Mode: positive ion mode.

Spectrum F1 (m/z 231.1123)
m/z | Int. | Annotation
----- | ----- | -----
231.1112 | 25.0 | C13H15N2O2+ precursor
214.0892 | 48.1 | 
203.0811 | 10.1 | C11H11N2O2+ (C2H4 lost)
196.1111 | 14.9 | 
195.1133 | 9.1 | 
191.1081 | 14.4 | 
188.0697 | 36.1 | C11H10NO2+ (C2H5N lost)
179.1417 | 12.0 | 
170.0970 | 11.1 | 
168.0794 | 19.7 | C12H10N+ (CH5NO2 lost)
167.0669 | 15.4 | 
160.1117 | 13.5 | C11H14N+ (C2HNO2 lost)
159.1084 | 9.1 | 
158.0961 | 100.0 | C11H12N+ (C2H3NO2 lost)
156.0746 | 22.6 | 
154.1225 | 9.6 | 
110.0674 | 12.0 | 
102.0545 | 13.0 | C4H8NO2+
Annotation: Composition C13H15N2O2+; not identified further. Estimated probability 1.00. It comes off at 135 s.
Candidates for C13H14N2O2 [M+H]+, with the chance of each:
Tetrahydroharman-3-carboxylic acid, CC1NC(C(=O)O)Cc2c1[nH]c1ccccc21 (0.13)
not listed (0.87)

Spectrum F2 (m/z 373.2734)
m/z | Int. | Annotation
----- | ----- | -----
373.2745 | 38.4 | C24H37O3+ precursor
371.2036 | 6.8 | 
356.2665 | 27.5 | 
355.2617 | 100.0 | C24H35O2+ (H2O lost)
343.6887 | 6.5 | 
337.2509 | 8.1 | C24H33O+ (2 H2O lost)
323.2086 | 5.6 | 
319.2420 | 11.2 | C24H31+ (3 H2O lost)
291.1972 | 5.8 | 
278.0771 | 6.5 | 
254.0971 | 6.0 | 
247.1640 | 9.5 | 
245.1542 | 12.3 | 
242.2091 | 6.0 | 
239.1756 | 7.2 | 
227.1762 | 6.8 | 
213.1571 | 10.3 | 
201.1657 | 5.6 | 
Annotation: Composition C24H37O3+; not identified further. Likely class: Steroids and steroid derivatives. Estimated probability 1.00. It comes off at 211 s.

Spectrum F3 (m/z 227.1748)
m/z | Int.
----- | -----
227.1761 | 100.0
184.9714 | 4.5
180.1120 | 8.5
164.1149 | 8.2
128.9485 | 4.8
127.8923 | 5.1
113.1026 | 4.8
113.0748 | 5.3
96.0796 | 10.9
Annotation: Unknown. It comes off at 125 s.

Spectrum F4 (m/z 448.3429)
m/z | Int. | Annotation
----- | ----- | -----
448.3486 | 6.8 | 
446.3252 | 3.2 | 
446.2291 | 2.5 | 
432.3388 | 2.8 | 
431.3394 | 17.5 | C27H45NO3+•
430.3309 | 100.0 | C27H44NO3+ (H2O lost)
430.2721 | 2.5 | 
428.3159 | 2.5 | 
273.2299 | 2.3 | 
214.1277 | 2.0 | 
187.1462 | 2.5 | 
186.1385 | 2.1 | 
161.1300 | 11.0 | 
159.1864 | 2.8 | 
138.1357 | 2.1 | 
128.0670 | 8.0 | 
100.0749 | 4.7 | C5H10NO+
83.0484 | 2.0 | 
Annotation: Composition C27H46NO4+; not identified further. Likely class: Steroids and steroid derivatives. Estimated probability 1.00. It comes off at 172 s.

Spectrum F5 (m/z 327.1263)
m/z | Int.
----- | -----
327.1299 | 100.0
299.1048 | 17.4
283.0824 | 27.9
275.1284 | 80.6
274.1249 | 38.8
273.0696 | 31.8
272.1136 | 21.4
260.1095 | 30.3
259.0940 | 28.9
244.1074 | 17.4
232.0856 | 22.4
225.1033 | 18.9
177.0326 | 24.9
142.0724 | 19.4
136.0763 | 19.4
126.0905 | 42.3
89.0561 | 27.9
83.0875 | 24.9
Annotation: Unknown. It comes off at 156 s.

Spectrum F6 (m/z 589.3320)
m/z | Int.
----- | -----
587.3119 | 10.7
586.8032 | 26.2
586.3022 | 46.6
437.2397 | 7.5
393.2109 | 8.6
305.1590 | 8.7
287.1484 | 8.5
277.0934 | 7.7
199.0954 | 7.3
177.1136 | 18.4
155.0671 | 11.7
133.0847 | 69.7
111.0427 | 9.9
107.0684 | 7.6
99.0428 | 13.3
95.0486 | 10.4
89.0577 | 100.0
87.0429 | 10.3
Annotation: Not annotated. It comes off at 162 s.

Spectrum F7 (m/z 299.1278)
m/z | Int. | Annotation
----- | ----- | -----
264.1058 | 10.5 | 
263.1061 | 21.0 | C18H15O2+ (2 H2O lost)
260.1393 | 12.2 | 
236.1116 | 14.7 | 
235.1129 | 16.8 | 
187.1134 | 13.9 | 
175.0789 | 10.9 | 
173.0626 | 12.6 | 
159.0820 | 16.4 | 
150.0625 | 15.6 | 
145.0647 | 44.9 | C10H9O+
144.0563 | 26.0 | C10H8O+•
133.0632 | 100.0 | C9H9O+
111.1163 | 10.1 | 
108.0489 | 10.9 | 
107.0476 | 53.4 | C7H7O+
105.0686 | 17.2 | C8H9+
81.0685 | 13.4 | C6H9+
Annotation: Composition C18H19O4+; not identified further. Estimated probability 1.00. It comes off at 185 s.
Candidates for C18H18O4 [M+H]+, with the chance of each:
Enterolactone, O=C1OCC(Cc2cccc(O)c2)C1Cc1cccc(O)c1 (0.26)
3,4-bis[(4-hydroxyphenyl)methyl]oxolan-2-one, O=C1OCC(Cc2ccc(O)cc2)C1Cc1ccc(O)cc1 (0.06)
not listed (0.68)

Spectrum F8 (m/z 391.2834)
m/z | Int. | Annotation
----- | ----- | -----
391.2806 | 5.6 | C24H39O4+ precursor
374.2721 | 5.6 | 
373.2711 | 58.9 | C24H37O3+ (H2O lost)
356.2673 | 27.2 | 
355.2620 | 100.0 | C24H35O2+ (2 H2O lost)
337.2485 | 24.8 | C24H33O+ (3 H2O lost)
327.2703 | 13.6 | 
310.2574 | 12.9 | 
309.2570 | 70.4 | C23H33+ (CH6O4 lost)
245.1487 | 7.0 | 
215.1789 | 10.6 | C16H23+
201.1617 | 7.1 | C15H21+
199.1431 | 7.0 | 
161.1363 | 5.7 | 
159.1188 | 5.6 | 
145.1001 | 13.6 | C11H13+
131.0851 | 5.6 | 
109.0991 | 6.4 | 
Annotation: Level 3: C24H38O4 | [M+H]+ | 12-Ketolithocholic acid or isomer | C1CC2(C)C(CCC3C2CC(=O)C2(C)C(C(C)CCC(=O)O)CCC32)CC1O. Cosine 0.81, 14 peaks. It comes off at 237 s.

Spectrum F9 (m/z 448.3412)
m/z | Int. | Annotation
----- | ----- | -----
448.3402 | 8.4 | C27H46NO4+ precursor
432.3456 | 3.6 | 
431.3312 | 19.7 | 
430.3311 | 100.0 | C27H44NO3+ (H2O lost)
429.3169 | 16.7 | 
428.3185 | 57.7 | 
271.2047 | 2.6 | 
255.2108 | 7.2 | 
215.1801 | 3.0 | 
161.1328 | 8.0 | 
159.1155 | 2.7 | 
157.1095 | 2.9 | 
156.1031 | 4.5 | 
147.1158 | 4.2 | C11H15+
140.1047 | 2.7 | 
128.0694 | 28.9 | C6H10NO2+
100.0740 | 9.7 | C5H10NO+
83.0498 | 3.6 | 
Annotation: Composition C27H46NO4+; not identified further. Estimated probability 1.00. It comes off at 178 s.

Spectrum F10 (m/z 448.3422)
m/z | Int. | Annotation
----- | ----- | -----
448.3412 | 16.2 | C27H46NO4+ precursor
432.3348 | 4.3 | 
431.3351 | 22.1 | 
430.3311 | 100.0 | C27H44NO3+ (H2O lost)
428.3116 | 4.1 | 
273.2218 | 3.1 | 
161.1304 | 4.0 | 
128.0694 | 4.8 | C6H10NO2+
Annotation: Composition C27H46NO4+; not identified further. Likely class: Steroids and steroid derivatives. Estimated probability 1.00. It comes off at 175 s.

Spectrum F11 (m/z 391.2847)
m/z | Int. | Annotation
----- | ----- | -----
391.2851 | 8.9 | C24H39O4+ precursor
374.2779 | 18.2 | 
373.2734 | 64.1 | C24H37O3+ (H2O lost)
356.2668 | 25.9 | 
355.2629 | 100.0 | C24H35O2+ (2 H2O lost)
338.2560 | 4.6 | 
337.2525 | 23.1 | C24H33O+ (3 H2O lost)
327.2681 | 4.6 | C23H35O+ (CH2O2 + H2O lost)
319.2411 | 4.8 | C24H31+ (H8O4 lost)
310.2607 | 15.5 | 
309.2575 | 72.6 | C23H33+ (CH6O4 lost)
245.1533 | 3.6 | C16H21O2+
215.1795 | 7.7 | 
213.1645 | 3.6 | 
201.1633 | 4.0 | C15H21+
199.1464 | 4.3 | C15H19+
149.1321 | 4.5 | C11H17+
145.0998 | 11.5 | C11H13+
Annotation: [M+H]+, C24H38O4, C(CC(C)C1CCC2C3CCC4CC(O)CCC4(C)C3CC(=O)C12C)C(=O)O, 12-Ketolithocholic acid [level 2]. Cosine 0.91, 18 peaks. It comes off at 235 s.

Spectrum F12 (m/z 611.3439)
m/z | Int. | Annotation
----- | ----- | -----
611.3430 | 47.5 | C33H47N4O7+ precursor
595.3373 | 8.1 | 
594.3350 | 34.4 | 
593.3333 | 100.0 | C33H45N4O6+ (H2O lost)
470.2579 | 3.3 | 
469.2518 | 19.5 | 
468.2479 | 69.8 | 
345.1749 | 4.7 | 
344.1732 | 25.8 | C22H22N3O+
343.1640 | 10.6 | C19H23N2O4+
331.1684 | 3.0 | 
329.1482 | 3.7 | 
301.1555 | 7.2 | 
285.1590 | 10.1 | C17H21N2O2+
270.1387 | 3.1 | 
225.1372 | 4.9 | C15H17N2+
212.1285 | 3.2 | 
211.1230 | 6.3 | 
Annotation: Ion C33H47N4O7+, likely [M+H]+ of C33H46N4O7; structure open. Estimated probability 0.97. It comes off at 168 s.

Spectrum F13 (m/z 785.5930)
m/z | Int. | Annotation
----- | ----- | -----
376.2903 | 2.9 | 
375.2901 | 10.9 | 
373.2709 | 3.2 | 
359.2834 | 3.4 | 
358.2822 | 28.2 | 
357.2784 | 100.0 | C24H37O2+
355.2628 | 5.4 | C24H35O2+
339.2686 | 5.8 | 
321.2581 | 3.0 | 
275.1995 | 3.4 | 
247.1687 | 4.3 | C16H23O2+
235.1682 | 3.0 | 
215.1800 | 3.3 | 
195.1374 | 4.2 | C12H19O2+
161.1312 | 3.1 | 
149.1332 | 5.0 | 
147.1169 | 3.5 | 
135.1141 | 4.0 | 
Annotation: Composition C48H81O8+; not identified further. Likely class: Steroids and steroid derivatives. Estimated probability 1.00. It comes off at 255 s.
Candidates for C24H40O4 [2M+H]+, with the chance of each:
Deoxycholic acid, CC(CCC(=O)O)C1CCC2C3CCC4CC(O)CCC4(C)C3CC(O)C12C (0.30)
ChenoDeoxyCholic acid, CC(CCC(=O)O)C1CCC2C3C(O)CC4CC(O)CCC4(C)C3CCC12C (0.13)
Hyodeoxycholic acid, CC(CCC(=O)O)C1CCC2C3CC(O)C4CC(O)CCC4(C)C3CCC12C (0.05)
CC(CCC(=O)O)C1CCC2C3CCC4CC(O)CCC4(C)C3C(O)CC12C (0.04)
1beta,3alpha-Dihydroxy-5beta-cholan-24-oic Acid, CC(CCC(=O)O)C1CCC2C3CCC4CC(O)CC(O)C4(C)C3CCC12C (0.03)
not listed (0.45)

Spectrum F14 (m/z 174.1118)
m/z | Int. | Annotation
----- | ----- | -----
166.0504 | 8.5 | 
157.1049 | 16.2 | 
156.1005 | 100.0 | C8H14NO2+ (H2O lost)
153.9548 | 5.6 | 
149.9404 | 8.5 | 
139.0728 | 7.0 | 
129.0504 | 6.7 | 
128.0961 | 7.7 | 
126.0917 | 7.0 | 
116.9580 | 4.2 | 
98.0575 | 4.9 | 
74.9295 | 14.4 | 
Annotation: Ion C8H16NO3+, likely [M+H]+ of C8H15NO3; structure open. Estimated probability 0.91. It comes off at 74 s.
Candidates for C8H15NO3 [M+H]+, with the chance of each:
swainsonine, OC1CN2CCCC(O)C2C1O (0.13)
Croalbinecine, OCC1C(O)CN2CCC(O)C12 (0.03)
OCC1C(O)CC2C(O)CCN12 (in silico) (0.03)
not listed (0.81)

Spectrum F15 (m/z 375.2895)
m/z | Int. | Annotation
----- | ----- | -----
358.2788 | 32.7 | 
357.2774 | 100.0 | C24H37O2+ (H2O lost)
339.2656 | 29.1 | C24H35O+ (2 H2O lost)
301.2157 | 16.6 | C20H29O2+ (C4H10O lost)
238.0490 | 10.8 | 
172.1252 | 11.9 | 
161.1333 | 13.7 | 
149.1319 | 10.4 | C11H17+
147.1158 | 30.9 | C11H15+
145.0965 | 10.1 | 
133.0985 | 14.4 | 
121.0947 | 17.6 | 
120.0933 | 12.2 | C9H12+•
119.0828 | 19.1 | 
107.0848 | 24.5 | C8H11+
93.0605 | 13.7 | 
84.0788 | 10.4 | 
81.0674 | 22.3 | 
Annotation: Composition C24H39O3+; not identified further. Likely class: Steroids and steroid derivatives. Estimated probability 1.00. It comes off at 231 s.

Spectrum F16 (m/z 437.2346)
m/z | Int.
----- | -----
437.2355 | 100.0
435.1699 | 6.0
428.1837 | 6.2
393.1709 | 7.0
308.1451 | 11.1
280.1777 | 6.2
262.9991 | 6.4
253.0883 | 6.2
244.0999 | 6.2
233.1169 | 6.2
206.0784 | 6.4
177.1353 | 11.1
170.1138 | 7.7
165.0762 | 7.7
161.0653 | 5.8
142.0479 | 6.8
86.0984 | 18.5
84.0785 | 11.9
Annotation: Unassigned. It comes off at 148 s.

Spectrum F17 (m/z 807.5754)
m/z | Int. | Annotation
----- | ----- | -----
608.9434 | 5.3 | 
458.2096 | 4.9 | 
449.2731 | 5.3 | 
439.2425 | 5.3 | 
433.2970 | 27.1 | 
431.2615 | 4.8 | 
417.2777 | 7.0 | 
416.2867 | 29.2 | 
415.3218 | 13.3 | 
415.2817 | 74.7 | 
415.2123 | 7.7 | 
414.3023 | 8.0 | 
414.2680 | 33.5 | 
413.2659 | 100.0 | 
394.2231 | 4.9 | 
357.2777 | 13.6 | C24H37O2+
260.1095 | 6.1 | 
188.1475 | 6.5 | 
Annotation: Composition C48H80NaO8+; not identified further. Estimated probability 0.96. It comes off at 256 s.

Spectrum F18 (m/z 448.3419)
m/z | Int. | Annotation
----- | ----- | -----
432.3421 | 3.2 | 
431.3354 | 29.0 | 
430.3313 | 100.0 | C27H44NO3+ (H2O lost)
255.2077 | 3.7 | 
161.1318 | 6.2 | C12H17+
156.0987 | 3.0 | 
147.1152 | 2.8 | 
128.0691 | 20.7 | C6H10NO2+
100.0729 | 3.0 | 
Annotation: Composition C27H46NO4+; not identified further. Likely class: Steroids and steroid derivatives. Estimated probability 1.00. It comes off at 174 s.

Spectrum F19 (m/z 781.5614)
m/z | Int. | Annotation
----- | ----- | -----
413.2689 | 7.8 | 
392.2899 | 36.6 | 
391.2837 | 100.0 | C24H39O4+
374.2748 | 8.7 | 
373.2733 | 79.0 | C24H37O3+
356.2683 | 17.7 | C24H36O2+•
355.2615 | 73.5 | C24H35O2+
337.2508 | 20.7 | C24H33O+
310.2576 | 15.5 | 
309.2570 | 84.6 | C23H33+
227.1790 | 8.7 | C17H23+
213.1625 | 9.9 | C16H21+
201.1636 | 9.7 | C15H21+
185.1292 | 10.4 | 
159.1138 | 17.9 | 
149.1317 | 15.2 | C11H17+
145.0998 | 31.9 | C11H13+
119.0827 | 8.4 | 
Annotation: Composition C48H77O8+; not identified further. Estimated probability 1.00. It comes off at 234 s.

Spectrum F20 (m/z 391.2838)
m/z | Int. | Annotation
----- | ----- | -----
391.2859 | 7.2 | C24H39O4+ precursor
374.2757 | 15.1 | 
373.2735 | 64.5 | C24H37O3+ (H2O lost)
356.2657 | 22.0 | 
355.2630 | 100.0 | C24H35O2+ (2 H2O lost)
338.2549 | 5.0 | 
337.2527 | 25.7 | 
327.2675 | 4.7 | C23H35O+ (CH2O2 + H2O lost)
319.2425 | 4.6 | 
310.2610 | 13.5 | 
309.2573 | 71.4 | C23H33+ (CH6O4 lost)
245.1536 | 4.6 | 
215.1788 | 7.1 | C16H23+
213.1629 | 3.4 | C16H21+
201.1648 | 4.2 | 
199.1461 | 3.7 | C15H19+
149.1319 | 4.3 | C11H17+
145.0998 | 9.5 | C11H13+
Annotation: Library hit: 12-Ketolithocholic acid; C24H38O4; [M+H]+; CC(CCC(=O)O)C1CCC2C3CCC4CC(O)CCC4(C)C3CC(=O)C12C. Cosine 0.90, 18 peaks. It comes off at 234 s.

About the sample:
Sample origin: Homo sapiens
Instrument: maXis
Study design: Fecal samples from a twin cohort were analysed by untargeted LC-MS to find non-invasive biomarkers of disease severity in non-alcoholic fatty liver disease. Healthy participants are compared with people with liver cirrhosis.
This injection: material: feces; clinical group: healthy; extract: methanol-water (1:1); method: reverse phase C18, ESI positive, maXis II
Data set: twin study
MassIVE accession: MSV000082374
